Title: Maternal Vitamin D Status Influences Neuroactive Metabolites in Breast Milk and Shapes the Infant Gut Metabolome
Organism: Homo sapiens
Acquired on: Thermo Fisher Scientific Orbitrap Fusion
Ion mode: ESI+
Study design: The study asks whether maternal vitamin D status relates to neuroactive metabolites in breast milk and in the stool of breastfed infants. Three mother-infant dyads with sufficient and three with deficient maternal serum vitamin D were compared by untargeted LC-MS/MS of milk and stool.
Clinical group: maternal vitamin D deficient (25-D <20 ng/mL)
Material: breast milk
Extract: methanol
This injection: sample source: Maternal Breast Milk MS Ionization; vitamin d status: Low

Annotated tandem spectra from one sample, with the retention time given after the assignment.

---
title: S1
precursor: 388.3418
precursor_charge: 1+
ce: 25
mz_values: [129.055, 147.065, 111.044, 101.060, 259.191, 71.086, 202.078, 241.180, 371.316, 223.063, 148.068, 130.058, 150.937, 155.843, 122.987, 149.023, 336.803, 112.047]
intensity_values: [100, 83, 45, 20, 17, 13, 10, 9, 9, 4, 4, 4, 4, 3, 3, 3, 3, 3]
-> Di(2-ethylhexyl) adipate, CCCCC(CC)COC(=O)CCCCC(=O)OCC(CC)CCCC or a close isomer (C22H42O4, [M+NH4]+). Likely class: Fatty Acyls. Elutes at 0.85 min.
Possible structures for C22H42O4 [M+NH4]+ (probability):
- Di(2-ethylhexyl) adipate, CCCCC(CC)COC(=O)CCCCC(=O)OCC(CC)CCCC (0.45)
- something else (0.55)
Peak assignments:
- 371.316 C22H43O4+ (loss of NH3)
- 259.191 C14H27O4+
- 147.065 C6H11O4+
- 129.055 C6H9O3+
- 111.044 C6H7O2+
- 101.060 C5H9O2+
- 71.086 C5H11+

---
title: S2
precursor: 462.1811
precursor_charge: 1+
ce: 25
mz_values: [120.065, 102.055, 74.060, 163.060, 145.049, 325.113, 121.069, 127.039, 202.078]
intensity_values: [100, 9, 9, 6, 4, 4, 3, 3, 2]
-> Formula only (level 4): ion C16H32NO14+; adduct uncertain. Elutes at 1.69 min.
Peak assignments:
- 163.060 C6H11O5+

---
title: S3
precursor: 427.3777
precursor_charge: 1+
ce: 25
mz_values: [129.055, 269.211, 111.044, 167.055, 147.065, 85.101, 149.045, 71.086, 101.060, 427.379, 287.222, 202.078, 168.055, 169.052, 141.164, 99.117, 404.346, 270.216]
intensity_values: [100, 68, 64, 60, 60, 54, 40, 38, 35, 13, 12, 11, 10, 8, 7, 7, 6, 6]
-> Ion C26H51O4+, likely [M+H]+ of C26H50O4; structure open. Likely class: Fatty Acyls. Elutes at 1.16 min.
Possible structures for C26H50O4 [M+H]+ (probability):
- bis(8-methylnonyl) hexanedioate, CC(C)CCCCCCCOC(=O)CCCCC(=O)OCCCCCCCC(C)C (0.21)
- didecyl hexanedioate, CCCCCCCCCCOC(=O)CCCCC(=O)OCCCCCCCCCC (0.05)
- CC(C)CCCC(C)CCOC(=O)CCCCC(=O)OCCC(C)CCCC(C)C (in silico) (0.04)
- bis(5-methyl-2-propan-2-ylhexyl) hexanedioate, CC(C)CCC(COC(=O)CCCCC(=O)OCC(CCC(C)C)C(C)C)C(C)C (0.04)
- bis(2-ethyloctyl) hexanedioate, CCCCCCC(CC)COC(=O)CCCCC(=O)OCC(CC)CCCCCC (0.04)
- something else (0.62)
Peak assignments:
- 427.379 C26H51O4+ (precursor)
- 287.222 C16H31O4+
- 269.211 C16H29O3+
- 147.065 C6H11O4+
- 141.164 C10H21+
- 129.055 C6H9O3+
- 111.044 C6H7O2+
- 101.060 C5H9O2+
- 99.117 C7H15+
- 85.101 C6H13+
- 71.086 C5H11+

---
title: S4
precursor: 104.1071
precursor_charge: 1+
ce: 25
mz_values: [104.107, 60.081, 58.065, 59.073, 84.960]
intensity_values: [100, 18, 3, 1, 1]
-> [M]+ of C5H14NO: Choline, C[N+](C)(C)CCO. Likely class: Organonitrogen compounds. Elutes at 1.47 min.
Possible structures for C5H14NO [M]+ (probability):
- Choline, C[N+](C)(C)CCO (0.93)
- something else (0.07)
Peak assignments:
- 104.107 C5H14NO+ (precursor)
- 60.081 C3H10N+ protonated trimethylamine
- 58.065 C3H8N+ dimethyliminium

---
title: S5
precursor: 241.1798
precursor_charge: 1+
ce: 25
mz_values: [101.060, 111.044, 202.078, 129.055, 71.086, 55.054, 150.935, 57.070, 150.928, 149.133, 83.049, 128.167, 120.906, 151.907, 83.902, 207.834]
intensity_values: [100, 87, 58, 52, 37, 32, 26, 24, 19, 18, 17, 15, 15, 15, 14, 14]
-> Composition C14H25O3+; not identified further. Elutes at 0.60 min.
Peak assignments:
- 149.133 C11H17+ (loss of C3H8O3)
- 129.055 C6H9O3+
- 111.044 C6H7O2+
- 101.060 C5H9O2+
- 83.049 C5H7O+
- 71.086 C5H11+
- 57.070 C4H9+
- 55.054 C4H7+

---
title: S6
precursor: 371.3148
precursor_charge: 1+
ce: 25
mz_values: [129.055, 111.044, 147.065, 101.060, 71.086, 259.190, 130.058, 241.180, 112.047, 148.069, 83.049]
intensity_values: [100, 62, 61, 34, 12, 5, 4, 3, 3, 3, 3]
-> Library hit: Di(2-ethylhexyl) adipate; C22H42O4; [M+H]+; C(OC(=O)CCCCC(=O)OCC(CC)CCCC)C(CC)CCCC. Class: Fatty Acyls. Elutes at 0.72 min.
Peak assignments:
- 259.190 C14H27O4+
- 241.180 C14H25O3+
- 147.065 C6H11O4+
- 129.055 C6H9O3+
- 111.044 C6H7O2+
- 101.060 C5H9O2+
- 83.049 C5H7O+
- 71.086 C5H11+

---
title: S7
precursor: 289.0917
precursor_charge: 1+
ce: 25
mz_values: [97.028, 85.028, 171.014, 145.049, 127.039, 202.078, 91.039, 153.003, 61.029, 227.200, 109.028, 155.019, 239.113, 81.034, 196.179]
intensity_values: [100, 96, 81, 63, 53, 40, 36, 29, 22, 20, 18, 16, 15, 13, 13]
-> Composition C12H17O8+; not identified further. Elutes at 1.70 min.
Peak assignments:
- 171.014 C3H7O8+
- 155.019 C3H7O7+
- 153.003 C3H5O7+
- 145.049 C6H9O4+
- 127.039 C6H7O3+
- 109.028 C6H5O2+
- 97.028 C5H5O2+
- 91.039 C3H7O3+
- 85.028 C4H5O2+
- 81.034 C5H5O+
- 61.029 C2H5O2+

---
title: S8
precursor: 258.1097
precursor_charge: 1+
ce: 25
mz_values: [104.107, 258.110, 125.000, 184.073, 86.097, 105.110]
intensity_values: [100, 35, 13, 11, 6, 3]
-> Glycero-3-phosphocholine, C8H20NO6P, [M+H]+, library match (level 2). SMILES C[N+](C)(C)CCOP(=O)([O-])OCC(O)CO Regioisomers cannot be ruled out by MS2. Compound class: Lipids and lipid-like molecules > Glycerophospholipids. Elutes at 1.74 min.
Peak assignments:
- 258.110 C8H21NO6P+ (precursor)
- 184.073 C5H15NO4P+ (loss of C3H6O2)
- 125.000 C2H6O4P+
- 104.107 C5H14NO+
- 86.097 C5H12N+

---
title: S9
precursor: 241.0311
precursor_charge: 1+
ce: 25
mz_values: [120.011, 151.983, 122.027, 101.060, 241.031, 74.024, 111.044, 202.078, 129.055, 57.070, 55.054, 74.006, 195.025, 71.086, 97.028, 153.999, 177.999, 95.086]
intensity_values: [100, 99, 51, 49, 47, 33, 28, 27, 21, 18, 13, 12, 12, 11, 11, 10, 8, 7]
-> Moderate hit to Cystine, NC(CSSCC(N)C(=O)O)C(=O)O; C6H12N2O4S2 as [M+H]+. The formula is firmer than the structure. Compound class: Organic acids and derivatives > Carboxylic acids and derivatives. Elutes at 1.62 min.
Peak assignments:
- 241.031 C6H13N2O4S2+ (precursor)
- 195.025 C5H11N2O2S2+ (loss of CH2O2)
- 177.999 C5H8NO2S2+ (loss of CH5NO2)
- 153.999 C3H8NO2S2+ (loss of C3H5NO2)
- 151.983 C3H6NO2S2+ (loss of C3H7NO2)
- 122.027 C3H8NO2S+
- 120.011 C3H6NO2S+
- 74.024 C2H4NO2+
- 74.006 C2H4NS+

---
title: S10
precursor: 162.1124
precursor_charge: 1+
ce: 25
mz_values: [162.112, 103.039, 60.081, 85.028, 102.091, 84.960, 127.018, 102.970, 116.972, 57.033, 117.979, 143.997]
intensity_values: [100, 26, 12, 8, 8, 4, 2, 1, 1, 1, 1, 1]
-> Composition C7H16NO3+; not identified further. Likely class: Organonitrogen compounds. Elutes at 1.51 min.
Peak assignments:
- 162.112 C7H16NO3+ (precursor)
- 103.039 C4H7O3+ (loss of C3H9N)
- 102.091 C5H12NO+ (loss of C2H4O2)
- 85.028 C4H5O2+ (loss of C3H11NO)
- 60.081 C3H10N+

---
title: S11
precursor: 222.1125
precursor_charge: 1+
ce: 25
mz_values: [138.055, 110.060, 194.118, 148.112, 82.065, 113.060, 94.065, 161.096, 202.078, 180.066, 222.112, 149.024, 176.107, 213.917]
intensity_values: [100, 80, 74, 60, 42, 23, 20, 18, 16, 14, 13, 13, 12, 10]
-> Ion C12H16NO3+, likely [M+H]+ of C12H15NO3; structure open. Elutes at 0.22 min.
Possible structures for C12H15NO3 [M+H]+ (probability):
- CCC(C)C1C(=O)OCc2ccc(C=O)n21 (0.24)
- Cc1ccc(C=O)n1C1C(=O)OC(C)C1C (in silico) (0.03)
- something else (0.73)
Peak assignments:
- 222.112 C12H16NO3+ (precursor)
- 194.118 C11H16NO2+ (loss of CO)
- 180.066 C9H10NO3+ (loss of C3H6)
- 176.107 C11H14NO+ (loss of CH2O2)
- 161.096 C11H13O+ (loss of CH3NO2)
- 149.024 C8H5O3+ (loss of C4H11N)
- 148.112 C10H14N+ (loss of C2H2O3)
- 138.055 C7H8NO2+ (loss of C5H8O)
- 113.060 C6H9O2+
- 110.060 C6H8NO+
- 94.065 C6H8N+
- 82.065 C5H8N+

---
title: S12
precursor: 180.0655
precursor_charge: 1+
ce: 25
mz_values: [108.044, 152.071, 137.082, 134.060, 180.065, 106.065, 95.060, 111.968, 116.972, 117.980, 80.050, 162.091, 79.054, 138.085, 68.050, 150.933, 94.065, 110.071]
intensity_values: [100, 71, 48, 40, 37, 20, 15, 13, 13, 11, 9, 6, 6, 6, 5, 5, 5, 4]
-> Composition C9H10NO3+; not identified further. Elutes at 0.43 min.
Possible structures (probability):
- 2-[2-formyl-5-(hydroxymethyl)pyrrol-1-yl]propanoic acid, CC(C(=O)O)n1c(C=O)ccc1CO as [M+H-H2O]+ (in silico) (0.13)
- CC1C(=O)OCc2ccc(C=O)n21 as [M+H]+ (0.11)
- something else (0.76)
Peak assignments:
- 180.065 C9H10NO3+ (precursor)
- 152.071 C8H10NO2+ (loss of CO)
- 134.060 C8H8NO+ (loss of CH2O2)
- 108.044 C6H6NO+ (loss of C3H4O2)
- 106.065 C7H8N+ (loss of C2H2O3)
- 94.065 C6H8N+ (loss of C3H2O3)
- 80.050 C5H6N+
- 79.054 C6H7+
- 68.050 C4H6N+
